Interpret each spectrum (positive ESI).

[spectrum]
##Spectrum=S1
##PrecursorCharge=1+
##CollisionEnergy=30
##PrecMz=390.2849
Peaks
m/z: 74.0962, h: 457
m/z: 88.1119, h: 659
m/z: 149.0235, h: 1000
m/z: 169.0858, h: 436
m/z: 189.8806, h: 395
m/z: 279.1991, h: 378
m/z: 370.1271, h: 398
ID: Ion formula C20H40NO6+; adduct and structure open. This ion alone may not settle the call. Confidence 0.91. Eluted at 29.6 min.
Peak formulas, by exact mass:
  m/z 74.0962 C4H12N+
  m/z 88.1119 C5H14N+
  m/z 149.0235 C8H5O3+
  m/z 169.0858 C9H13O3+

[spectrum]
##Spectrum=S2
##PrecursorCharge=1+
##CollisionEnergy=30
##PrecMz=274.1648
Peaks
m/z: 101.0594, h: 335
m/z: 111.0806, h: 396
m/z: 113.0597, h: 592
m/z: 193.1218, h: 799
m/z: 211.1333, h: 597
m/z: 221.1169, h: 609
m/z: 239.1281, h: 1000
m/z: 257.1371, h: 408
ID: Ion C13H24NO5+, likely [M+NH4]+ of C13H20O5; structure open. Confidence 0.96. Eluted at 29.6 min.
Chance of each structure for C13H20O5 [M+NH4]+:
  20% CC1CC(C)(C2OC(=O)C(C)C(O)C2C)OC1=O
  8% CC(=O)C1(C)CC2(O)CC(C)(C(C)=O)OC2(C)O1
  72% none of these
Peak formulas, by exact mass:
  m/z 101.0594 C5H9O2+
  m/z 111.0806 C7H11O+
  m/z 113.0597 C6H9O2+
  m/z 193.1218 C12H17O2+
  m/z 211.1333 C12H19O3+
  m/z 221.1169 C13H17O3+
  m/z 239.1281 C13H19O4+
  m/z 257.1371 C13H21O5+

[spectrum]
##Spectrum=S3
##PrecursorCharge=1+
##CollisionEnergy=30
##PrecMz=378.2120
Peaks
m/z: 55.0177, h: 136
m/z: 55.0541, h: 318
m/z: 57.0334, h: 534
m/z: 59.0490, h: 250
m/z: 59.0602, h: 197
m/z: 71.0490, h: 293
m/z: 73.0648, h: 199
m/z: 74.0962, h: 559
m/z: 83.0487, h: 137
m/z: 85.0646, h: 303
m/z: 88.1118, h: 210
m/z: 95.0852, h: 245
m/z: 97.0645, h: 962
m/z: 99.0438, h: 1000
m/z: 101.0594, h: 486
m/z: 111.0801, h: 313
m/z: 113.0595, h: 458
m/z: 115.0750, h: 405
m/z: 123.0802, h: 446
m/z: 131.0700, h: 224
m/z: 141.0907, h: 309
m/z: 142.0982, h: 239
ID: Ion formula C17H32NO8+; adduct and structure open. Confidence 0.91. Eluted at 29.6 min.
Peak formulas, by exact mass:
  m/z 55.0177 C3H3O+
  m/z 55.0541 C4H7+
  m/z 57.0334 C3H5O+
  m/z 59.0490 C3H7O+
  m/z 71.0490 C4H7O+
  m/z 73.0648 C4H9O+
  m/z 83.0487 C5H7O+
  m/z 85.0646 C5H9O+
  m/z 95.0852 C7H11+
  m/z 97.0645 C6H9O+
  m/z 99.0438 C5H7O2+
  m/z 101.0594 C5H9O2+
  m/z 111.0801 C7H11O+
  m/z 113.0595 C6H9O2+
  m/z 115.0750 C6H11O2+
  m/z 123.0802 C8H11O+
  m/z 131.0700 C6H11O3+
  m/z 141.0907 C8H13O2+

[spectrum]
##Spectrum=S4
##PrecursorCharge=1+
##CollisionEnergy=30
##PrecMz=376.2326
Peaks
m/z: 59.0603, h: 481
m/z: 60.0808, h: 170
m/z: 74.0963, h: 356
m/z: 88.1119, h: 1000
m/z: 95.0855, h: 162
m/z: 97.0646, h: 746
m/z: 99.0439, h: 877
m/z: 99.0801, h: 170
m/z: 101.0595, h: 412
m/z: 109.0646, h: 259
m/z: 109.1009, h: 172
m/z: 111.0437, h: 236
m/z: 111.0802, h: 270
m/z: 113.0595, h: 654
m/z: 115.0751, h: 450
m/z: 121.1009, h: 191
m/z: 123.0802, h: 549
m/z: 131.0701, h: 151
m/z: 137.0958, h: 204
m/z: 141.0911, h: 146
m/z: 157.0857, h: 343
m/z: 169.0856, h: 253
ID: Best ion formula, uncertain: C18H34NO7+. Confidence 0.65. Eluted at 29.6 min.
Peak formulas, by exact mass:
  m/z 95.0855 C7H11+
  m/z 97.0646 C6H9O+
  m/z 99.0439 C5H7O2+
  m/z 99.0801 C6H11O+
  m/z 101.0595 C5H9O2+
  m/z 109.0646 C7H9O+
  m/z 109.1009 C8H13+
  m/z 111.0437 C6H7O2+
  m/z 111.0802 C7H11O+
  m/z 113.0595 C6H9O2+
  m/z 115.0751 C6H11O2+
  m/z 121.1009 C9H13+
  m/z 123.0802 C8H11O+
  m/z 131.0701 C6H11O3+
  m/z 137.0958 C9H13O+
  m/z 141.0911 C8H13O2+
  m/z 157.0857 C8H13O3+
  m/z 169.0856 C9H13O3+

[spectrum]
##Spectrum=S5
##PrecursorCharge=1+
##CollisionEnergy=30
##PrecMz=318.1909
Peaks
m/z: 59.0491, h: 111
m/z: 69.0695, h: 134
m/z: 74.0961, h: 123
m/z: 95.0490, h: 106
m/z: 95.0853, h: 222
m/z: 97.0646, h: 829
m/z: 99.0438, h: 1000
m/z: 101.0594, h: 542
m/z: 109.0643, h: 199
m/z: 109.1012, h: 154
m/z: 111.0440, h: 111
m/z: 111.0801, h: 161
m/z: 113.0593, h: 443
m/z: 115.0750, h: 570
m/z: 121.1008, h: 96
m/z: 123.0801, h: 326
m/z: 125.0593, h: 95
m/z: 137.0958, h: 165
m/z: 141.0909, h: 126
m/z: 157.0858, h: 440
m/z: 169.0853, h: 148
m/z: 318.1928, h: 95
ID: Ion C15H28NO6+, likely [M+NH4]+ of C15H24O6; structure open. Confidence 0.88. Eluted at 29.6 min.
Peak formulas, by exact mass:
  m/z 59.0491 C3H7O+
  m/z 69.0695 C5H9+
  m/z 95.0490 C6H7O+
  m/z 95.0853 C7H11+
  m/z 97.0646 C6H9O+
  m/z 99.0438 C5H7O2+
  m/z 101.0594 C5H9O2+
  m/z 109.0643 C7H9O+
  m/z 109.1012 C8H13+
  m/z 111.0440 C6H7O2+
  m/z 111.0801 C7H11O+
  m/z 113.0593 C6H9O2+
  m/z 115.0750 C6H11O2+
  m/z 121.1008 C9H13+
  m/z 123.0801 C8H11O+
  m/z 125.0593 C7H9O2+
  m/z 137.0958 C9H13O+
  m/z 141.0909 C8H13O2+
  m/z 157.0858 C8H13O3+
  m/z 169.0853 C9H13O3+
  m/z 318.1928 precursor

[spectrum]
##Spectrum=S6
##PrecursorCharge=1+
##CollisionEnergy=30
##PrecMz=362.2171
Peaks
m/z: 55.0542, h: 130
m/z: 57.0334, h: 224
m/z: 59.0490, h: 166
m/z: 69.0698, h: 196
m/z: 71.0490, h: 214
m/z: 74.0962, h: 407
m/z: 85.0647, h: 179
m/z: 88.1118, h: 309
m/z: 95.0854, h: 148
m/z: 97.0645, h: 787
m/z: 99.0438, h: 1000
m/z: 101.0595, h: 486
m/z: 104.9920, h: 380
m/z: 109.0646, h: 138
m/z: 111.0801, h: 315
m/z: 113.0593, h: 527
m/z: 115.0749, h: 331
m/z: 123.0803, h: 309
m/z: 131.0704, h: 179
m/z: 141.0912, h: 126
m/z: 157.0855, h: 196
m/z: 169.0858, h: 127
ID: Best ion formula, uncertain: C17H32NO7+. Confidence 0.57. Eluted at 29.6 min.
Peak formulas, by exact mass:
  m/z 55.0542 C4H7+
  m/z 57.0334 C3H5O+
  m/z 59.0490 C3H7O+
  m/z 69.0698 C5H9+
  m/z 71.0490 C4H7O+
  m/z 85.0647 C5H9O+
  m/z 95.0854 C7H11+
  m/z 97.0645 C6H9O+
  m/z 99.0438 C5H7O2+
  m/z 101.0595 C5H9O2+
  m/z 109.0646 C7H9O+
  m/z 111.0801 C7H11O+
  m/z 113.0593 C6H9O2+
  m/z 115.0749 C6H11O2+
  m/z 123.0803 C8H11O+
  m/z 131.0704 C6H11O3+
  m/z 141.0912 C8H13O2+
  m/z 157.0855 C8H13O3+
  m/z 169.0858 C9H13O3+

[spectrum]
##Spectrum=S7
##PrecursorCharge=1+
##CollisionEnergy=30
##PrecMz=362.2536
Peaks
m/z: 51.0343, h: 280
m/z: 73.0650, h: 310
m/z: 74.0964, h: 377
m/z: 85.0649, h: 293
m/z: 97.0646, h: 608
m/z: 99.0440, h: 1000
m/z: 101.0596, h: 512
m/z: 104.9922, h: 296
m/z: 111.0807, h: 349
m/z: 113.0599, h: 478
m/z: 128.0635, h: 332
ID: Ion formula C18H36NO6+; adduct and structure open. Confidence 0.92. Eluted at 29.6 min.
Peak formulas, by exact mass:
  m/z 73.0650 C4H9O+
  m/z 74.0964 C4H12N+
  m/z 85.0649 C5H9O+
  m/z 97.0646 C6H9O+
  m/z 99.0440 C5H7O2+
  m/z 101.0596 C5H9O2+
  m/z 111.0807 C7H11O+
  m/z 113.0599 C6H9O2+

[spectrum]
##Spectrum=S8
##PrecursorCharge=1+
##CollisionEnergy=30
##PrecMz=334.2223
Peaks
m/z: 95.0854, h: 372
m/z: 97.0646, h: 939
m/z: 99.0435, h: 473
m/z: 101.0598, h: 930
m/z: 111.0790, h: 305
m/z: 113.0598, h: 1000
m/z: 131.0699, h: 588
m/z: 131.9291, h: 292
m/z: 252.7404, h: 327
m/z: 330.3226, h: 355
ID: Ion formula C16H32NO6+; adduct and structure open. Confidence 0.95. Eluted at 29.7 min.
Peak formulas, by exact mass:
  m/z 95.0854 C7H11+
  m/z 97.0646 C6H9O+
  m/z 99.0435 C5H7O2+
  m/z 101.0598 C5H9O2+
  m/z 113.0598 C6H9O2+
  m/z 131.0699 C6H11O3+

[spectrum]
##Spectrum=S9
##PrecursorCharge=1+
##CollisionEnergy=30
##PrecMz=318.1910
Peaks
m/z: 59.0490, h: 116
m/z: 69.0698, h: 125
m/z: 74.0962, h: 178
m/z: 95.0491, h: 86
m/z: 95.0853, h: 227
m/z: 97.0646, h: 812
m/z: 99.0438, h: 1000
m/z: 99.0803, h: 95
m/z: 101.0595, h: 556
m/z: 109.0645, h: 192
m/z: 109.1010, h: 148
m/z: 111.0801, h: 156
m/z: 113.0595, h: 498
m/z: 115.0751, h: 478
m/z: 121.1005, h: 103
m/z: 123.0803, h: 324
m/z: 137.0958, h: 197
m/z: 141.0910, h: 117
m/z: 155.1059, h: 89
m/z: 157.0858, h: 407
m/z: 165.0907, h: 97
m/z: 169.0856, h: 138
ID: Ion formula C15H28NO6+; adduct and structure open. Confidence 0.94. Eluted at 29.7 min.
Peak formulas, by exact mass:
  m/z 59.0490 C3H7O+
  m/z 69.0698 C5H9+
  m/z 95.0491 C6H7O+
  m/z 95.0853 C7H11+
  m/z 97.0646 C6H9O+
  m/z 99.0438 C5H7O2+
  m/z 99.0803 C6H11O+
  m/z 101.0595 C5H9O2+
  m/z 109.0645 C7H9O+
  m/z 109.1010 C8H13+
  m/z 111.0801 C7H11O+
  m/z 113.0595 C6H9O2+
  m/z 115.0751 C6H11O2+
  m/z 121.1005 C9H13+
  m/z 123.0803 C8H11O+
  m/z 137.0958 C9H13O+
  m/z 141.0910 C8H13O2+
  m/z 155.1059 C9H15O2+
  m/z 157.0858 C8H13O3+
  m/z 165.0907 C10H13O2+
  m/z 169.0856 C9H13O3+

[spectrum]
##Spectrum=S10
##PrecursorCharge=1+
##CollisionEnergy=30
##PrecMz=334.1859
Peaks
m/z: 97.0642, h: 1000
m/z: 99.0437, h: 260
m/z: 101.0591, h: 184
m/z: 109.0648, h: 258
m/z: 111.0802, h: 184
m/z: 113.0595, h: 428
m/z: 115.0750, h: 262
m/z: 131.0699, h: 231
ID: Ion formula C15H28NO7+; adduct and structure open. Confidence 0.97. Eluted at 29.6 min.
Peak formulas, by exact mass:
  m/z 97.0642 C6H9O+
  m/z 99.0437 C5H7O2+
  m/z 101.0591 C5H9O2+
  m/z 109.0648 C7H9O+
  m/z 111.0802 C7H11O+
  m/z 113.0595 C6H9O2+
  m/z 115.0750 C6H11O2+
  m/z 131.0699 C6H11O3+

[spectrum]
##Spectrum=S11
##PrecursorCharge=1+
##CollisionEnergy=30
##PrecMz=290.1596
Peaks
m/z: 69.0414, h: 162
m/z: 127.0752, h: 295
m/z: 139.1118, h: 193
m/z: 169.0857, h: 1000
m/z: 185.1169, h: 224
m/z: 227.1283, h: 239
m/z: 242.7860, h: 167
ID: Ion C13H24NO6+, likely [M+NH4]+ of C13H20O6; structure open. Confidence 0.91. Eluted at 29.6 min.
Peak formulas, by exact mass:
  m/z 127.0752 C7H11O2+
  m/z 139.1118 C9H15O+
  m/z 169.0857 C9H13O3+
  m/z 185.1169 C10H17O3+
  m/z 227.1283 C12H19O4+

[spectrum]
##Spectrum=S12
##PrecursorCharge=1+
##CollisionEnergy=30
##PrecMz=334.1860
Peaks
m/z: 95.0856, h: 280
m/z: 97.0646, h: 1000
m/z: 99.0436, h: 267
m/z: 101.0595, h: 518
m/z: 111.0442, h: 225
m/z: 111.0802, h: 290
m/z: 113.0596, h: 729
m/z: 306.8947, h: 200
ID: Ion formula C15H28NO7+; adduct and structure open. Confidence 0.97. Eluted at 29.7 min.
Peak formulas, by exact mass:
  m/z 95.0856 C7H11+
  m/z 97.0646 C6H9O+
  m/z 99.0436 C5H7O2+
  m/z 101.0595 C5H9O2+
  m/z 111.0442 C6H7O2+
  m/z 111.0802 C7H11O+
  m/z 113.0596 C6H9O2+

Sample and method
Mass spectrometer: Thermo Orbitrap ID-X Tribrid
Method: positive mode lipidomics, C18
Run type: pooled QC
Sample: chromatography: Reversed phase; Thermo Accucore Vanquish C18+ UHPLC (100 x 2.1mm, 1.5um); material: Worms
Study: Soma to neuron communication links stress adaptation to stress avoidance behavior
